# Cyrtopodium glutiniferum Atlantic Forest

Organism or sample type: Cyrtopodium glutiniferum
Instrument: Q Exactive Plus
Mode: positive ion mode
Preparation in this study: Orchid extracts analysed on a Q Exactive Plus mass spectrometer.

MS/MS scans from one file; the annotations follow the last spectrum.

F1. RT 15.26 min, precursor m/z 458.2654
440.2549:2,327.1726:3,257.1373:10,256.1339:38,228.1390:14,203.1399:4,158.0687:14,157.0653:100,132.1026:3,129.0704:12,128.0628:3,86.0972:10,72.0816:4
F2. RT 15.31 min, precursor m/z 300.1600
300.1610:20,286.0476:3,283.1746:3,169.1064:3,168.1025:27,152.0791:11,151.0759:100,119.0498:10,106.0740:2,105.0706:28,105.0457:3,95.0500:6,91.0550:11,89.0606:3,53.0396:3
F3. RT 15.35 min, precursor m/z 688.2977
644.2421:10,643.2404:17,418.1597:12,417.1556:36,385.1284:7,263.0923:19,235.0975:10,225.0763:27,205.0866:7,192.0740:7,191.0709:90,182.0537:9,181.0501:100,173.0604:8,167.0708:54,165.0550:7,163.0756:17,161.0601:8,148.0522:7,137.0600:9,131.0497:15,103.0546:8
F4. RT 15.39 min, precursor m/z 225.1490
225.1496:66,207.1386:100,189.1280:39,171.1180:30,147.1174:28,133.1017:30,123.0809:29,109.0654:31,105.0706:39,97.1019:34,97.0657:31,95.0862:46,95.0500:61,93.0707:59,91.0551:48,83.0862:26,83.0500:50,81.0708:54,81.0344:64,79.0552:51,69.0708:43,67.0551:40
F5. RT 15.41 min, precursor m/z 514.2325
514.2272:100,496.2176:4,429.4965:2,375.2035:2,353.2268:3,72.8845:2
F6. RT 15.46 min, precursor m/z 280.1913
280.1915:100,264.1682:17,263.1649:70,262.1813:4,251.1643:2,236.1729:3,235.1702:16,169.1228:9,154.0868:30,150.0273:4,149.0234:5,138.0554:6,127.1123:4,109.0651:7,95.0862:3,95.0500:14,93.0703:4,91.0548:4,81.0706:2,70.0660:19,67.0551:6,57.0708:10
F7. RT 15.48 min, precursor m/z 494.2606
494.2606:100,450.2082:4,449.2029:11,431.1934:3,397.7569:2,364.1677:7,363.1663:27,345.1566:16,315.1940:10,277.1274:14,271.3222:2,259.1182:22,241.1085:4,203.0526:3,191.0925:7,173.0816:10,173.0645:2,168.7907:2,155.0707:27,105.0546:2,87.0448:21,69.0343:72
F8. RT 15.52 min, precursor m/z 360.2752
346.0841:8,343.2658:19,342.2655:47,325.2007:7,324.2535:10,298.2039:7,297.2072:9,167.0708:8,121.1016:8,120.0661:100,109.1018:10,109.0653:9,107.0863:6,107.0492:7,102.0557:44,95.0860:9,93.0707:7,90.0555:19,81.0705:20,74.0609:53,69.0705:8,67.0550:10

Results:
F1 (458.2654): Ion C25H36N3O5+, likely [M+H]+ of C25H35N3O5; structure open.
Fragment ions: 256.1339 C16H18NO2+; 228.1390 C15H18NO+; 203.1399 C9H19N2O3+; 157.0653 C11H9O+; 129.0704 C10H9+; 86.0972 C5H12N+; 72.0816 C4H10N+
F2 (300.1600): Ion C18H22NO3+, likely [M+H]+ of C18H21NO3; structure open. Class: Phenols. (p = 0.99).
Fragment ions: 300.1610 C18H22NO3+ precursor; 168.1025 C9H14NO2+; 151.0759 C9H11O2+; 119.0498 C8H7O+; 105.0706 C8H9+; 95.0500 C6H7O+; 91.0550 C7H7+
F3 (688.2977): Ion C35H46NO13+, likely [M+NH4]+ of C35H42O13; structure open. Class: Furanoid lignans. (p = 0.94).
Fragment ions: 643.2404 C33H39O13+ (C2H7N lost); 417.1556 C22H25O8+; 263.0923 C14H15O5+; 235.0975 C13H15O4+; 225.0763 C11H13O5+; 205.0866 C12H13O3+; 191.0709 C11H11O3+; 181.0501 C9H9O4+; 173.0604 C11H9O2+; 167.0708 C9H11O3+; 165.0550 C9H9O3+; 163.0756 C10H11O2+; 161.0601 C10H9O2+; 137.0600 C8H9O2+; 131.0497 C9H7O+; 103.0546 C8H7+
F4 (225.1490): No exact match. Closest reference: FA 18:2;O3 ([M+H-2H2O]+ 293.2111), shifted by -68.0626 (-C5H8). That gives C13H21O3+. The formula is firmer than the structure.
Fragment ions: 225.1496 C13H21O3+ precursor; 207.1386 C13H19O2+ (H2O lost); 189.1280 C13H17O+ (2 H2O lost); 171.1180 C13H15+ (3 H2O lost); 147.1174 C11H15+ (C2H6O3 lost); 133.1017 C10H13+ (C3H8O3 lost); 123.0809 C8H11O+; 109.0654 C7H9O+; 105.0706 C8H9+; 97.1019 C7H13+; 97.0657 C6H9O+; 95.0862 C7H11+; 95.0500 C6H7O+; 93.0707 C7H9+; 91.0551 C7H7+; 83.0862 C6H11+; 83.0500 C5H7O+; 81.0708 C6H9+; 81.0344 C5H5O+; 79.0552 C6H7+; 69.0708 C5H9+; 67.0551 C5H7+
F5 (514.2325): Unknown.
F6 (280.1913): The ion is C16H26NO3+. (p = 0.99).
Fragment ions: 280.1915 C16H26NO3+ precursor; 263.1649 C16H23O3+ (NH3 lost); 262.1813 C16H24NO2+ (H2O lost); 235.1702 C15H23O2+ (CH3NO lost); 169.1228 C10H17O2+; 154.0868 C8H12NO2+; 149.0234 C8H5O3+; 138.0554 C7H8NO2+; 127.1123 C8H15O+; 109.0651 C7H9O+; 95.0862 C7H11+; 95.0500 C6H7O+; 93.0703 C7H9+; 91.0548 C7H7+; 70.0660 C4H8N+; 67.0551 C5H7+; 57.0708 C4H9+
F7 (494.2606): Ion C22H40NO11+, likely [M+NH4]+ of C22H36O11; structure open. (p = 0.92).
Fragment ions: 494.2606 C22H40NO11+ precursor; 449.2029 C20H33O11+ (C2H7N lost); 363.1663 C16H27O9+; 345.1566 C16H25O8+; 259.1182 C12H19O6+; 241.1085 C12H17O5+; 191.0925 C8H15O5+; 173.0816 C8H13O4+; 155.0707 C8H11O3+; 87.0448 C4H7O2+; 69.0343 C4H5O+
Candidates for C22H36O11 [M+NH4]+, with the chance of each: 0.22 CCOC(=O)CC(C)OC(=O)CC(C)OC(=O)CC(C)OC(=O)CC(C)OC(=O)CC(C)O (in silico); 0.78 none of these
F8 (360.2752): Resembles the [M+H]+ spectrum of 3-hydroxytetradecanoyl homoserine (CCCCCCCCCCCC(O)CC(=O)NC(CCO)C(=O)O, m/z 346.2588); the precursor differs by +CH2. Likely C19H37NO5, observed as [M+H]+. The formula is firmer than the structure.
Fragment ions: 342.2655 C19H36NO4+ (H2O lost); 121.1016 C9H13+; 120.0661 C4H10NO3+; 109.1018 C8H13+; 107.0863 C8H11+; 102.0557 C4H8NO2+; 95.0860 C7H11+; 93.0707 C7H9+; 81.0705 C6H9+; 74.0609 C3H8NO+; 69.0705 C5H9+; 67.0550 C5H7+
